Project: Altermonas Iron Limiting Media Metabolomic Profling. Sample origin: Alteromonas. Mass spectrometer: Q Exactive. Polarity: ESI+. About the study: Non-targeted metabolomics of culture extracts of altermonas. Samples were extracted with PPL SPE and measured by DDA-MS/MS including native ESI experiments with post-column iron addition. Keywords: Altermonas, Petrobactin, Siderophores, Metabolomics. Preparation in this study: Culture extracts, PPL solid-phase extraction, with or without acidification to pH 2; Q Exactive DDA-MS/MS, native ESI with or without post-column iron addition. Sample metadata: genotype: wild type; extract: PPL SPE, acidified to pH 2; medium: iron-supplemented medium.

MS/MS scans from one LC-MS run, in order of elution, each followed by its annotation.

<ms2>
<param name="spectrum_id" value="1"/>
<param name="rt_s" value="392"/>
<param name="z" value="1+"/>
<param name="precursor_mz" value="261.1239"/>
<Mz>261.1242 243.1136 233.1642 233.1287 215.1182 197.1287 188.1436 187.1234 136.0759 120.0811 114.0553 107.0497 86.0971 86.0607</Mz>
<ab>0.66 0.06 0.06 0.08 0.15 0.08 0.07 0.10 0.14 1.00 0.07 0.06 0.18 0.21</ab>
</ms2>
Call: The ion is C14H17N2O3+. Class: Carboxylic acids and derivatives.
Peak formulas, by exact mass: 86.0607 C4H8NO+ | 86.0971 C5H12N+ | 107.0497 C7H7O+ | 114.0553 C5H8NO2+ | 120.0811 C8H10N+ | 136.0759 C8H10NO+ | 187.1234 C12H15N2+ loss of C2H2O3 | 215.1182 C13H15N2O+ loss of CH2O2 | 233.1287 C13H17N2O2+ loss of CO | 243.1136 C14H15N2O2+ loss of H2O | 261.1242 precursor

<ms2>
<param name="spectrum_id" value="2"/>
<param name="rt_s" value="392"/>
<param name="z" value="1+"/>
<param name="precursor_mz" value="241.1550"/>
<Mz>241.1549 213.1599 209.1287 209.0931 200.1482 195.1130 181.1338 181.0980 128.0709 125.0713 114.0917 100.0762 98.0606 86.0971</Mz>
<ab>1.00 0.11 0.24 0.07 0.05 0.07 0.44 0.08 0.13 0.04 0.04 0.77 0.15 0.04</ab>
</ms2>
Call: Ion C12H21N2O3+, likely [M+H]+ of C12H20N2O3; structure open.
Candidates for C12H20N2O3 [M+H]+, with the chance of each: Gallaecimonamide B, COC12CCCN1C(=O)C(CC(C)C)NC2=O (21%) | Methylcordysinin A, COC1CCC2C(=O)NC(CC(C)C)C(=O)N12 (13%) | other (66%)
Peak formulas, by exact mass: 86.0971 C5H12N+ | 98.0606 C5H8NO+ | 100.0762 C5H10NO+ | 114.0917 C6H12NO+ | 125.0713 C6H9N2O+ | 128.0709 C6H10NO2+ | 181.0980 C9H13N2O2+ loss of C3H8O | 181.1338 C10H17N2O+ loss of C2H4O2 | 195.1130 C10H15N2O2+ loss of C2H6O | 209.1287 C11H17N2O2+ loss of CH4O | 213.1599 C11H21N2O2+ loss of CO | 241.1549 precursor

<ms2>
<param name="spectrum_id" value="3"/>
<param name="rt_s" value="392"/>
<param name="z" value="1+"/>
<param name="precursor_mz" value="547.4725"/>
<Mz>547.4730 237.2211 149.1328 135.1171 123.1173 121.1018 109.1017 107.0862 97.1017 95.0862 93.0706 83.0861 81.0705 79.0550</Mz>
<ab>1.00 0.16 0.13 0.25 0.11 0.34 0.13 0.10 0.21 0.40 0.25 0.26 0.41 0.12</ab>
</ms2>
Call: The ion is C35H63O4+. Class: Glycerolipids.
Peak formulas, by exact mass: 79.0550 C6H7+ | 81.0705 C6H9+ | 83.0861 C6H11+ | 93.0706 C7H9+ | 95.0862 C7H11+ | 97.1017 C7H13+ | 107.0862 C8H11+ | 109.1017 C8H13+ | 121.1018 C9H13+ | 123.1173 C9H15+ | 135.1171 C10H15+ | 149.1328 C11H17+ | 237.2211 C16H29O+ | 547.4730 precursor

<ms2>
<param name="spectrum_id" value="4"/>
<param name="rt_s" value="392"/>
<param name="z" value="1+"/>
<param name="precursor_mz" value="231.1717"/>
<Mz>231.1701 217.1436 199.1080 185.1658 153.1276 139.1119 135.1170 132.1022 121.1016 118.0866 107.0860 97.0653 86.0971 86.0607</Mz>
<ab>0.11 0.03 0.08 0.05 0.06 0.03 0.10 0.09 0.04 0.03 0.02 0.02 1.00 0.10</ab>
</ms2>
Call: Ion C11H23N2O3+, likely [M+H]+ of C11H22N2O3; structure open. Class: Carboxylic acids and derivatives.
Peak formulas, by exact mass: 86.0607 C4H8NO+ | 86.0971 C5H12N+ | 132.1022 C6H14NO2+ loss of C5H9NO | 135.1170 C10H15+ loss of CH8N2O3 | 153.1276 C10H17O+ loss of CH6N2O2 | 185.1658 C10H21N2O+ loss of CH2O2 | 231.1701 precursor

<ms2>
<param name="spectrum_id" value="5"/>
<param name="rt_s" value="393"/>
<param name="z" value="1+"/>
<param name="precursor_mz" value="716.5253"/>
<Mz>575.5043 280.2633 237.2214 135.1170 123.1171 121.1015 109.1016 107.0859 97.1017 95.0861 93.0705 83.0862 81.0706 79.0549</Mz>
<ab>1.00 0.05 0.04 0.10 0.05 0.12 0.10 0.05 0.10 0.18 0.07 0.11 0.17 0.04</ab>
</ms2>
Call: Level 3: PE 34:2 | C39H74NO8P | [M+H]+.
Peak formulas, by exact mass: 79.0549 C6H7+ | 81.0706 C6H9+ | 83.0862 C6H11+ | 93.0705 C7H9+ | 95.0861 C7H11+ | 97.1017 C7H13+ | 107.0859 C8H11+ | 109.1016 C8H13+ | 121.1015 C9H13+ | 123.1171 C9H15+ | 135.1170 C10H15+ | 237.2214 C16H29O+ | 280.2633 C18H34NO+ | 575.5043 C37H67O4+

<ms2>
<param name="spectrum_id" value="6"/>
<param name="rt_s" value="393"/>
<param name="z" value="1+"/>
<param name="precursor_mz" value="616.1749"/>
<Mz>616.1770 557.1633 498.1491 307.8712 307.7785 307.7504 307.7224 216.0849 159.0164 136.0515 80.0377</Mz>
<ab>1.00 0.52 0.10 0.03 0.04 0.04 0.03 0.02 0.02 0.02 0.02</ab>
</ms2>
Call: No annotation.

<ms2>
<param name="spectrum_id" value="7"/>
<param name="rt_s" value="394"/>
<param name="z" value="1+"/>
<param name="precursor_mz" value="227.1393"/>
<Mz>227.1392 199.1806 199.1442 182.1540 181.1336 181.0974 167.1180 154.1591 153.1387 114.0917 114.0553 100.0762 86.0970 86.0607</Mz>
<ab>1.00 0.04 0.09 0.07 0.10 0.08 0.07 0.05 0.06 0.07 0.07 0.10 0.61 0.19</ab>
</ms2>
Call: Ion C11H19N2O3+, likely [M+H]+ of C11H18N2O3; structure open. Class: Carboxylic acids and derivatives.
Candidates for C11H18N2O3 [M+H]+, with the chance of each: cyclo(L-Leu-L-4-Hyp), CC(C)CC1NC(=O)C2CC(O)CN2C1=O (15%) | CC(C)CC1NC(=O)C2C(O)CCN2C1=O (11%) | CCC(C)C1NC(=O)C2CC(O)CN2C1=O (6%) | CCC(C)C1NC(=O)C2C(O)CCN2C1=O (4%) | CC(C)CC1N=C(O)C2CCC(O)N2C1=O (3%) | other (61%)
Peak formulas, by exact mass: 86.0607 C4H8NO+ | 86.0970 C5H12N+ | 100.0762 C5H10NO+ | 114.0553 C5H8NO2+ | 114.0917 C6H12NO+ | 153.1387 C9H17N2+ loss of C2H2O3 | 167.1180 C9H15N2O+ loss of C2H4O2 | 181.0974 C9H13N2O2+ loss of C2H6O | 181.1336 C10H17N2O+ loss of CH2O2 | 199.1442 C10H19N2O2+ loss of CO | 227.1392 precursor

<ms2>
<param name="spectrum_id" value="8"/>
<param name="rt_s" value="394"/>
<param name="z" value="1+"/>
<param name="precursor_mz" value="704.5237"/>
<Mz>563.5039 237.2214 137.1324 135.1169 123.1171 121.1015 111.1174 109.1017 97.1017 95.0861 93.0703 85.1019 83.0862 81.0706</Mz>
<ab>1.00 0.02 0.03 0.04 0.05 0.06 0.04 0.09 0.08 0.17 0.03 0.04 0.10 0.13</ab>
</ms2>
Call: phosphatidylethanolamine; PE 33:1; C38H74NO8P; [M+H]+. Sum composition; the individual chains are not resolved.
Peak formulas, by exact mass: 81.0706 C6H9+ | 83.0862 C6H11+ | 95.0861 C7H11+ | 97.1017 C7H13+ | 109.1017 C8H13+ | 121.1015 C9H13+ | 123.1171 C9H15+ | 135.1169 C10H15+ | 563.5039 C36H67O4+

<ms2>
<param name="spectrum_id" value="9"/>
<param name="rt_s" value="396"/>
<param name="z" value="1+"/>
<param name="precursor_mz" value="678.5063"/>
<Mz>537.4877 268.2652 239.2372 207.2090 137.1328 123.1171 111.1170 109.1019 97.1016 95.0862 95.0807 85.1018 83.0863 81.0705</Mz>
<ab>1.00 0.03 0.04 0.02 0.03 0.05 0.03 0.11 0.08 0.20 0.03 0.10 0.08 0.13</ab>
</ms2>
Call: phosphatidylethanolamine; PE 31:0; C36H72NO8P; [M+H]+.
Peak formulas, by exact mass: 81.0705 C6H9+ | 83.0863 C6H11+ | 85.1018 C6H13+ | 95.0862 C7H11+ | 97.1016 C7H13+ | 109.1019 C8H13+ | 123.1171 C9H15+ | 537.4877 C34H65O4+

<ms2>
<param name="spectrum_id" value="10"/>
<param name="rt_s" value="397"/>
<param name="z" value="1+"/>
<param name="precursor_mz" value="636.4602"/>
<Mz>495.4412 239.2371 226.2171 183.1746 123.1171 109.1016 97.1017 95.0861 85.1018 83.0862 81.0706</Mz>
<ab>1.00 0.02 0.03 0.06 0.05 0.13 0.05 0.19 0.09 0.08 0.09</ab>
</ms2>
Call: phosphatidylethanolamine; PE 28:0; C33H66NO8P; [M+H]+.
Peak formulas, by exact mass: 81.0706 C6H9+ | 83.0862 C6H11+ | 85.1018 C6H13+ | 95.0861 C7H11+ | 97.1017 C7H13+ | 109.1016 C8H13+ | 123.1171 C9H15+ | 183.1746 C12H23O+ | 495.4412 C31H59O4+

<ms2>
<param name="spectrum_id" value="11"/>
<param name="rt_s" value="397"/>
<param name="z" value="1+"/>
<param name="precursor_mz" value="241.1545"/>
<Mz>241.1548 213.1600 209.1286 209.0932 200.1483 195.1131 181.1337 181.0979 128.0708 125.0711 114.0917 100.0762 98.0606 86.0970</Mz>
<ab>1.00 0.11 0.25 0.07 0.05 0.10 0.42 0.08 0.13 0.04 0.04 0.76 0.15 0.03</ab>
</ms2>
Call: Ion C12H21N2O3+, likely [M+H]+ of C12H20N2O3; structure open. Class: Carboxylic acids and derivatives.
Candidates for C12H20N2O3 [M+H]+, with the chance of each: Gallaecimonamide B, COC12CCCN1C(=O)C(CC(C)C)NC2=O (21%) | Methylcordysinin A, COC1CCC2C(=O)NC(CC(C)C)C(=O)N12 (13%) | other (66%)
Peak formulas, by exact mass: 86.0970 C5H12N+ | 98.0606 C5H8NO+ | 100.0762 C5H10NO+ | 114.0917 C6H12NO+ | 125.0711 C6H9N2O+ | 128.0708 C6H10NO2+ | 181.0979 C9H13N2O2+ loss of C3H8O | 181.1337 C10H17N2O+ loss of C2H4O2 | 195.1131 C10H15N2O2+ loss of C2H6O | 209.1286 C11H17N2O2+ loss of CH4O | 213.1600 C11H21N2O2+ loss of CO | 241.1548 precursor

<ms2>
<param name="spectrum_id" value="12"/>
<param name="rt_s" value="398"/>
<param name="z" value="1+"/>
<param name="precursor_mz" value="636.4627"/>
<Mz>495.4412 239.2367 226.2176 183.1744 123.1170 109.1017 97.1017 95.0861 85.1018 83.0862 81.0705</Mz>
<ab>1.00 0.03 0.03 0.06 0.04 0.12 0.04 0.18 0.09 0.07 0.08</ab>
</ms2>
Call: [M+H]+ of PE 28:0, C33H66NO8P (rule-based lipid annotation).
Peak formulas, by exact mass: 81.0705 C6H9+ | 83.0862 C6H11+ | 85.1018 C6H13+ | 95.0861 C7H11+ | 97.1017 C7H13+ | 109.1017 C8H13+ | 123.1170 C9H15+ | 183.1744 C12H23O+ | 495.4412 C31H59O4+

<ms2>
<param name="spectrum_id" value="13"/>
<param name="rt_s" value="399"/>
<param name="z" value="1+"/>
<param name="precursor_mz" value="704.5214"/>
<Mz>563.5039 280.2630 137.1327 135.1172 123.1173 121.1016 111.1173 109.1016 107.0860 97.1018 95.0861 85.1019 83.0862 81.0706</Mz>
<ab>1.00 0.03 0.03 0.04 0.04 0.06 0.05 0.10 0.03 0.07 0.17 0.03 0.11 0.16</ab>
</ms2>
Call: Fragments are those of a phosphatidylethanolamine. Mass fits PE 33:1, C38H74NO8P, as [M+H]+.
Peak formulas, by exact mass: 81.0706 C6H9+ | 83.0862 C6H11+ | 95.0861 C7H11+ | 97.1018 C7H13+ | 109.1016 C8H13+ | 111.1173 C8H15+ | 121.1016 C9H13+ | 123.1173 C9H15+ | 135.1172 C10H15+ | 563.5039 C36H67O4+

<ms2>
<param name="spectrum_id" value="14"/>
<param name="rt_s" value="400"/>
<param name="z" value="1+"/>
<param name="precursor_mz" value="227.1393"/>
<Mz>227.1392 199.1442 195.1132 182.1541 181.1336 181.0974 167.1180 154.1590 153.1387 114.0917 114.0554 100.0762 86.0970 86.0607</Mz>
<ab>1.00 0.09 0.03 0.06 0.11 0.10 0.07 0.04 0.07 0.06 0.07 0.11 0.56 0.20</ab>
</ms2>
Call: Ion C11H19N2O3+, likely [M+H]+ of C11H18N2O3; structure open. Class: Carboxylic acids and derivatives.
Candidates for C11H18N2O3 [M+H]+, with the chance of each: cyclo(L-Leu-L-4-Hyp), CC(C)CC1NC(=O)C2CC(O)CN2C1=O (15%) | CC(C)CC1NC(=O)C2C(O)CCN2C1=O (11%) | CCC(C)C1NC(=O)C2CC(O)CN2C1=O (6%) | CCC(C)C1NC(=O)C2C(O)CCN2C1=O (4%) | CC(C)CC1N=C(O)C2CCC(O)N2C1=O (3%) | other (61%)
Peak formulas, by exact mass: 86.0607 C4H8NO+ | 86.0970 C5H12N+ | 100.0762 C5H10NO+ | 114.0554 C5H8NO2+ | 114.0917 C6H12NO+ | 153.1387 C9H17N2+ loss of C2H2O3 | 167.1180 C9H15N2O+ loss of C2H4O2 | 181.0974 C9H13N2O2+ loss of C2H6O | 181.1336 C10H17N2O+ loss of CH2O2 | 195.1132 C10H15N2O2+ loss of CH4O | 199.1442 C10H19N2O2+ loss of CO | 227.1392 precursor

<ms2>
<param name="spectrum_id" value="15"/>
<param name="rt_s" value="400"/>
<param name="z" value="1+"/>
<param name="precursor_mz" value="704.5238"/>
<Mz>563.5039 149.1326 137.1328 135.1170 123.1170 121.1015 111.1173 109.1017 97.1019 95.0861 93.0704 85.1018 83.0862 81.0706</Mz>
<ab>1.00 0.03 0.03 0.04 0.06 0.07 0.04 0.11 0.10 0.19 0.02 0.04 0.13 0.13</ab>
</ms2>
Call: Lipid: PE 33:1 (C38H74NO8P, [M+H]+). Only the total of carbons and double bonds is known.
Peak formulas, by exact mass: 81.0706 C6H9+ | 83.0862 C6H11+ | 95.0861 C7H11+ | 97.1019 C7H13+ | 109.1017 C8H13+ | 121.1015 C9H13+ | 123.1170 C9H15+ | 563.5039 C36H67O4+

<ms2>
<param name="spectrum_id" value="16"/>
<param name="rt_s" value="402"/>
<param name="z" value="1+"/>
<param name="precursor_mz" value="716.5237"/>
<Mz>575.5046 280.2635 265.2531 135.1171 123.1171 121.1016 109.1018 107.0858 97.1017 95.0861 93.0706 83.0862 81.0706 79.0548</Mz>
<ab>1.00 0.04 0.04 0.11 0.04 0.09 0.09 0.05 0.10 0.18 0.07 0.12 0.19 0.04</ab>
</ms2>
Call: Fragments are those of a phosphatidylethanolamine. Mass fits PE 34:2, C39H74NO8P, as [M+H]+.
Peak formulas, by exact mass: 79.0548 C6H7+ | 81.0706 C6H9+ | 83.0862 C6H11+ | 93.0706 C7H9+ | 95.0861 C7H11+ | 97.1017 C7H13+ | 107.0858 C8H11+ | 109.1018 C8H13+ | 121.1016 C9H13+ | 123.1171 C9H15+ | 135.1171 C10H15+ | 265.2531 C18H33O+ | 280.2635 C18H34NO+ | 575.5046 C37H67O4+

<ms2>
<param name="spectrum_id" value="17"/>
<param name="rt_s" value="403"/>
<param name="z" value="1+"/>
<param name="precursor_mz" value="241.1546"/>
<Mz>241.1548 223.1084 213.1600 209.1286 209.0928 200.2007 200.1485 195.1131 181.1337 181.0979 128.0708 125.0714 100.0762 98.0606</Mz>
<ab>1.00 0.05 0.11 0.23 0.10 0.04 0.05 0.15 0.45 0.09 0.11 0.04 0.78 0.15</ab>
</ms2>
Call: Ion C12H21N2O3+, likely [M+H]+ of C12H20N2O3; structure open. Class: Carboxylic acids and derivatives.
Candidates for C12H20N2O3 [M+H]+, with the chance of each: Gallaecimonamide B, COC12CCCN1C(=O)C(CC(C)C)NC2=O (21%) | Methylcordysinin A, COC1CCC2C(=O)NC(CC(C)C)C(=O)N12 (13%) | other (66%)
Peak formulas, by exact mass: 98.0606 C5H8NO+ | 100.0762 C5H10NO+ | 125.0714 C6H9N2O+ | 128.0708 C6H10NO2+ | 181.0979 C9H13N2O2+ loss of C3H8O | 181.1337 C10H17N2O+ loss of C2H4O2 | 195.1131 C10H15N2O2+ loss of C2H6O | 209.1286 C11H17N2O2+ loss of CH4O | 213.1600 C11H21N2O2+ loss of CO | 241.1548 precursor

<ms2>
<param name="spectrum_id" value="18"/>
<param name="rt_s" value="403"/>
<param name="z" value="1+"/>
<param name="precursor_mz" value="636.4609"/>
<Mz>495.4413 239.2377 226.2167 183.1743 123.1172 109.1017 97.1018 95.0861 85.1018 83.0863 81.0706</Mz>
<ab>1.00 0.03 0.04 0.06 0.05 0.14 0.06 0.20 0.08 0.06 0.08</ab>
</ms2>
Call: Fragments are those of a phosphatidylethanolamine. Mass fits PE 28:0, C33H66NO8P, as [M+H]+.
Peak formulas, by exact mass: 81.0706 C6H9+ | 83.0863 C6H11+ | 85.1018 C6H13+ | 95.0861 C7H11+ | 97.1018 C7H13+ | 109.1017 C8H13+ | 123.1172 C9H15+ | 183.1743 C12H23O+ | 495.4413 C31H59O4+

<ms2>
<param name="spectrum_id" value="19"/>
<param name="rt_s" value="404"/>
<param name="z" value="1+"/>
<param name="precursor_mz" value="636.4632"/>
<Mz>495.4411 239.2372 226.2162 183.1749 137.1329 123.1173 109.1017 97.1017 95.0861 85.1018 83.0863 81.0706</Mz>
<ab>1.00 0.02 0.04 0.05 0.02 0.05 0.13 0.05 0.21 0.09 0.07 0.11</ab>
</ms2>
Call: [M+H]+ of PE 28:0, C33H66NO8P (rule-based lipid annotation).
Peak formulas, by exact mass: 81.0706 C6H9+ | 83.0863 C6H11+ | 85.1018 C6H13+ | 95.0861 C7H11+ | 97.1017 C7H13+ | 109.1017 C8H13+ | 123.1173 C9H15+ | 183.1749 C12H23O+ | 495.4411 C31H59O4+

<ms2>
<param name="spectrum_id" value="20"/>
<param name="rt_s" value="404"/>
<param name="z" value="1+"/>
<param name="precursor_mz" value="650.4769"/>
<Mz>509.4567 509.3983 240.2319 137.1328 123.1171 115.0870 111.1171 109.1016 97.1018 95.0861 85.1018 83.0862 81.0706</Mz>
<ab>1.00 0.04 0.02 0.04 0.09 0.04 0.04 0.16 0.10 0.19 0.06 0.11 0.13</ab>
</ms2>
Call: PE 29:0, C34H68NO8P, [M+H]+; phosphatidylethanolamine by its class-specific fragments.
Peak formulas, by exact mass: 81.0706 C6H9+ | 83.0862 C6H11+ | 85.1018 C6H13+ | 95.0861 C7H11+ | 97.1018 C7H13+ | 109.1016 C8H13+ | 123.1171 C9H15+ | 137.1328 C10H17+ | 509.3983 C27H58O6P+ | 509.4567 C32H61O4+

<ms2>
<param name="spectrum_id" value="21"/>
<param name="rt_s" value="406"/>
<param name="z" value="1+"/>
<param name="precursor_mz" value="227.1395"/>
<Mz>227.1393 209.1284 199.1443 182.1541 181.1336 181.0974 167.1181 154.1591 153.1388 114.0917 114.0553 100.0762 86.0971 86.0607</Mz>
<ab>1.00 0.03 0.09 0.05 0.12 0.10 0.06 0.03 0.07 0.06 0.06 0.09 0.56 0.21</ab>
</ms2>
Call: Ion C11H19N2O3+, likely [M+H]+ of C11H18N2O3; structure open. Class: Carboxylic acids and derivatives.
Candidates for C11H18N2O3 [M+H]+, with the chance of each: cyclo(L-Leu-L-4-Hyp), CC(C)CC1NC(=O)C2CC(O)CN2C1=O (15%) | CC(C)CC1NC(=O)C2C(O)CCN2C1=O (11%) | CCC(C)C1NC(=O)C2CC(O)CN2C1=O (6%) | CCC(C)C1NC(=O)C2C(O)CCN2C1=O (4%) | CC(C)CC1N=C(O)C2CCC(O)N2C1=O (3%) | other (61%)
Peak formulas, by exact mass: 86.0607 C4H8NO+ | 86.0971 C5H12N+ | 100.0762 C5H10NO+ | 114.0553 C5H8NO2+ | 114.0917 C6H12NO+ | 153.1388 C9H17N2+ loss of C2H2O3 | 167.1181 C9H15N2O+ loss of C2H4O2 | 181.0974 C9H13N2O2+ loss of C2H6O | 181.1336 C10H17N2O+ loss of CH2O2 | 199.1443 C10H19N2O2+ loss of CO | 209.1284 C11H17N2O2+ loss of H2O | 227.1393 precursor

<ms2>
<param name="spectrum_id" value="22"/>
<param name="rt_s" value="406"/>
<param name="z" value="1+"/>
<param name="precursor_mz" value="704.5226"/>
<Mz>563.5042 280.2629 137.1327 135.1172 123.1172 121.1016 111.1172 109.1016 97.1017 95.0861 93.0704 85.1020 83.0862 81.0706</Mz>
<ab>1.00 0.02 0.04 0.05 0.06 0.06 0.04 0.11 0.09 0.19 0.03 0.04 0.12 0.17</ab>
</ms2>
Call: [M+H]+ of PE 33:1, C38H74NO8P (rule-based lipid annotation).
Peak formulas, by exact mass: 81.0706 C6H9+ | 83.0862 C6H11+ | 85.1020 C6H13+ | 95.0861 C7H11+ | 97.1017 C7H13+ | 109.1016 C8H13+ | 121.1016 C9H13+ | 123.1172 C9H15+ | 135.1172 C10H15+ | 563.5042 C36H67O4+

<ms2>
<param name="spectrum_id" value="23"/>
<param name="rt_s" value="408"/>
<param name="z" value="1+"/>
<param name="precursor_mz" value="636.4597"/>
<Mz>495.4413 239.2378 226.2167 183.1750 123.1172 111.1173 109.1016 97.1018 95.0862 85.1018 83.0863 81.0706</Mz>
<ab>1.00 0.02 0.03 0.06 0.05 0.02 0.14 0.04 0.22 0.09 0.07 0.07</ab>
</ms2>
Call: PE 28:0, C33H66NO8P, [M+H]+; phosphatidylethanolamine by its class-specific fragments.
Peak formulas, by exact mass: 81.0706 C6H9+ | 83.0863 C6H11+ | 85.1018 C6H13+ | 95.0862 C7H11+ | 97.1018 C7H13+ | 109.1016 C8H13+ | 123.1172 C9H15+ | 183.1750 C12H23O+ | 495.4413 C31H59O4+

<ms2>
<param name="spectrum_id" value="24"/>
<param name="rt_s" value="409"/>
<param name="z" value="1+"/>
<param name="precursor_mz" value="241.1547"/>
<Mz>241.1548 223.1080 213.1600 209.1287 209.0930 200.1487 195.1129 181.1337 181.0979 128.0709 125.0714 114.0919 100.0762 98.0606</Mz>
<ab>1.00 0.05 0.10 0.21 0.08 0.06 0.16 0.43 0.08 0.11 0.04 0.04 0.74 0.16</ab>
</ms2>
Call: Ion C12H21N2O3+, likely [M+H]+ of C12H20N2O3; structure open. Class: Carboxylic acids and derivatives.
Candidates for C12H20N2O3 [M+H]+, with the chance of each: Gallaecimonamide B, COC12CCCN1C(=O)C(CC(C)C)NC2=O (21%) | Methylcordysinin A, COC1CCC2C(=O)NC(CC(C)C)C(=O)N12 (13%) | other (66%)
Peak formulas, by exact mass: 98.0606 C5H8NO+ | 100.0762 C5H10NO+ | 114.0919 C6H12NO+ | 125.0714 C6H9N2O+ | 128.0709 C6H10NO2+ | 181.0979 C9H13N2O2+ loss of C3H8O | 181.1337 C10H17N2O+ loss of C2H4O2 | 195.1129 C10H15N2O2+ loss of C2H6O | 209.1287 C11H17N2O2+ loss of CH4O | 213.1600 C11H21N2O2+ loss of CO | 241.1548 precursor

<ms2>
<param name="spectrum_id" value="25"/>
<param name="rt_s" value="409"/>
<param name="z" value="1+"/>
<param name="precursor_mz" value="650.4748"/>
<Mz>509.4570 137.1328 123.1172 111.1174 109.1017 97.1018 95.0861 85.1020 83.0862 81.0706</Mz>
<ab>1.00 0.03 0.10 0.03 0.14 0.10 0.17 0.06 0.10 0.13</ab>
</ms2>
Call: [M+H]+ of PE 29:0, C34H68NO8P (rule-based lipid annotation).
Peak formulas, by exact mass: 81.0706 C6H9+ | 83.0862 C6H11+ | 85.1020 C6H13+ | 95.0861 C7H11+ | 97.1018 C7H13+ | 109.1017 C8H13+ | 123.1172 C9H15+ | 509.4570 C32H61O4+

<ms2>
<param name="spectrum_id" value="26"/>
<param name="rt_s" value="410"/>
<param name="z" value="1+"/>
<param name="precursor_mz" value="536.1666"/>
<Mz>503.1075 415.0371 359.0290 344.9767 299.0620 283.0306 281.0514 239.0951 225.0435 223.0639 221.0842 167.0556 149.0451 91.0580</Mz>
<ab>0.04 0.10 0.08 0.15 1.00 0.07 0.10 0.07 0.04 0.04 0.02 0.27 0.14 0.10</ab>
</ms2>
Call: Not annotated.

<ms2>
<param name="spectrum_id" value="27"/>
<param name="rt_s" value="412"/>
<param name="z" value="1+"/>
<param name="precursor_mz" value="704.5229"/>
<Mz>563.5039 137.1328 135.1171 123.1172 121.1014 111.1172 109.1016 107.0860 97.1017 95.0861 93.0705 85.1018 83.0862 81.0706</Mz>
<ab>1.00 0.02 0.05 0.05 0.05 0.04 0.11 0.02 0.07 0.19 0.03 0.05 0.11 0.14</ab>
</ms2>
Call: Level 3: PE 33:1 | C38H74NO8P | [M+H]+.
Peak formulas, by exact mass: 81.0706 C6H9+ | 83.0862 C6H11+ | 85.1018 C6H13+ | 95.0861 C7H11+ | 97.1017 C7H13+ | 109.1016 C8H13+ | 121.1014 C9H13+ | 123.1172 C9H15+ | 135.1171 C10H15+ | 563.5039 C36H67O4+

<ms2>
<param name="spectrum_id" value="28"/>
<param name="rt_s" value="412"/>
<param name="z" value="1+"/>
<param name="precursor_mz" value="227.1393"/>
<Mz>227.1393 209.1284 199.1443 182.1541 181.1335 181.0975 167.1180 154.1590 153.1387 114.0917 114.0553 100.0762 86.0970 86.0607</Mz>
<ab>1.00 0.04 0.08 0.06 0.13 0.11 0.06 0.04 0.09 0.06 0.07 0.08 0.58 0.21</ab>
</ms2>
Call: Ion C11H19N2O3+, likely [M+H]+ of C11H18N2O3; structure open. Class: Carboxylic acids and derivatives.
Candidates for C11H18N2O3 [M+H]+, with the chance of each: cyclo(L-Leu-L-4-Hyp), CC(C)CC1NC(=O)C2CC(O)CN2C1=O (15%) | CC(C)CC1NC(=O)C2C(O)CCN2C1=O (11%) | CCC(C)C1NC(=O)C2CC(O)CN2C1=O (6%) | CCC(C)C1NC(=O)C2C(O)CCN2C1=O (4%) | CC(C)CC1N=C(O)C2CCC(O)N2C1=O (3%) | other (61%)
Peak formulas, by exact mass: 86.0607 C4H8NO+ | 86.0970 C5H12N+ | 100.0762 C5H10NO+ | 114.0553 C5H8NO2+ | 114.0917 C6H12NO+ | 153.1387 C9H17N2+ loss of C2H2O3 | 167.1180 C9H15N2O+ loss of C2H4O2 | 181.0975 C9H13N2O2+ loss of C2H6O | 181.1335 C10H17N2O+ loss of CH2O2 | 199.1443 C10H19N2O2+ loss of CO | 209.1284 C11H17N2O2+ loss of H2O | 227.1393 precursor

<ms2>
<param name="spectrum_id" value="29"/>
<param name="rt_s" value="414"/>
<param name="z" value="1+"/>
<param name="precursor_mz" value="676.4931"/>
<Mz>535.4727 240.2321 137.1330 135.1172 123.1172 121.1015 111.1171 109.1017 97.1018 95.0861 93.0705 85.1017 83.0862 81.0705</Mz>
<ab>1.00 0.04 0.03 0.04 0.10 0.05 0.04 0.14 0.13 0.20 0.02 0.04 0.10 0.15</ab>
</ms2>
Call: phosphatidylethanolamine; PE 31:1; C36H70NO8P; [M+H]+.
Peak formulas, by exact mass: 81.0705 C6H9+ | 83.0862 C6H11+ | 85.1017 C6H13+ | 95.0861 C7H11+ | 97.1018 C7H13+ | 109.1017 C8H13+ | 111.1171 C8H15+ | 121.1015 C9H13+ | 123.1172 C9H15+ | 535.4727 C34H63O4+

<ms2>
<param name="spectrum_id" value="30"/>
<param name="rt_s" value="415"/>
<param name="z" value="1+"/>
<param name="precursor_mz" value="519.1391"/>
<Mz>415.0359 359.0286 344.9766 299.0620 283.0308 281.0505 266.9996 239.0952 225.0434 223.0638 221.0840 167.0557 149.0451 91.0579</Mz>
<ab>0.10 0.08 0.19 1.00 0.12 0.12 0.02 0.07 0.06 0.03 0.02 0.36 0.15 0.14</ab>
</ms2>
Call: No annotation.

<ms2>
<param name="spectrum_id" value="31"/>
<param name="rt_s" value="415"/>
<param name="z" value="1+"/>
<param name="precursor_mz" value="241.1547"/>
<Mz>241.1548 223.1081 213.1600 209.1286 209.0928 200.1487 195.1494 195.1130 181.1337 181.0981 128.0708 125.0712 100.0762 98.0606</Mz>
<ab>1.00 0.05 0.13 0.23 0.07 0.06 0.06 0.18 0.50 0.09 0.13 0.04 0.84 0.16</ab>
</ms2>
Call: Ion C12H21N2O3+, likely [M+H]+ of C12H20N2O3; structure open. Class: Carboxylic acids and derivatives.
Candidates for C12H20N2O3 [M+H]+, with the chance of each: Gallaecimonamide B, COC12CCCN1C(=O)C(CC(C)C)NC2=O (21%) | Methylcordysinin A, COC1CCC2C(=O)NC(CC(C)C)C(=O)N12 (13%) | other (66%)
Peak formulas, by exact mass: 98.0606 C5H8NO+ | 100.0762 C5H10NO+ | 125.0712 C6H9N2O+ | 128.0708 C6H10NO2+ | 181.0981 C9H13N2O2+ loss of C3H8O | 181.1337 C10H17N2O+ loss of C2H4O2 | 195.1130 C10H15N2O2+ loss of C2H6O | 195.1494 C11H19N2O+ loss of CH2O2 | 209.1286 C11H17N2O2+ loss of CH4O | 213.1600 C11H21N2O2+ loss of CO | 241.1548 precursor

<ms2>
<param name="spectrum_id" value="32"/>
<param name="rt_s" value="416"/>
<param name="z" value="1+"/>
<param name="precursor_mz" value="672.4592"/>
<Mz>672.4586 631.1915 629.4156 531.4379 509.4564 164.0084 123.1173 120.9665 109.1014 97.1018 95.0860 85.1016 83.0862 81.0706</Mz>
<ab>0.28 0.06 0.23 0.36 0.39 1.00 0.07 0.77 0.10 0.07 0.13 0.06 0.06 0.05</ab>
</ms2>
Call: [M+Na]+ of PE 29:0, C34H68NO8P.
Peak formulas, by exact mass: 81.0706 C6H9+ | 83.0862 C6H11+ | 85.1016 C6H13+ | 95.0860 C7H11+ | 97.1018 C7H13+ | 109.1014 C8H13+ | 123.1173 C9H15+ | 164.0084 C2H8NNaO4P+ | 531.4379 C32H60NaO4+ | 629.4156 C32H63NaO8P+ loss of C2H5N | 672.4586 precursor

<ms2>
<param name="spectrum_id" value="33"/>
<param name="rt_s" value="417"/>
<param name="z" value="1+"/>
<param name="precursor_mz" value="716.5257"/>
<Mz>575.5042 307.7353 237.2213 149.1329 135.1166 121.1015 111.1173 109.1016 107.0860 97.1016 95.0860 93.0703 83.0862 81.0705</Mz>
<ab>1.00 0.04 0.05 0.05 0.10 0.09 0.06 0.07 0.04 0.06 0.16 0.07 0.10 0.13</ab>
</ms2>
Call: Level 3: PE 34:2 | C39H74NO8P | [M+H]+.
Peak formulas, by exact mass: 81.0705 C6H9+ | 83.0862 C6H11+ | 93.0703 C7H9+ | 95.0860 C7H11+ | 97.1016 C7H13+ | 107.0860 C8H11+ | 109.1016 C8H13+ | 111.1173 C8H15+ | 121.1015 C9H13+ | 135.1166 C10H15+ | 149.1329 C11H17+ | 237.2213 C16H29O+ | 575.5042 C37H67O4+
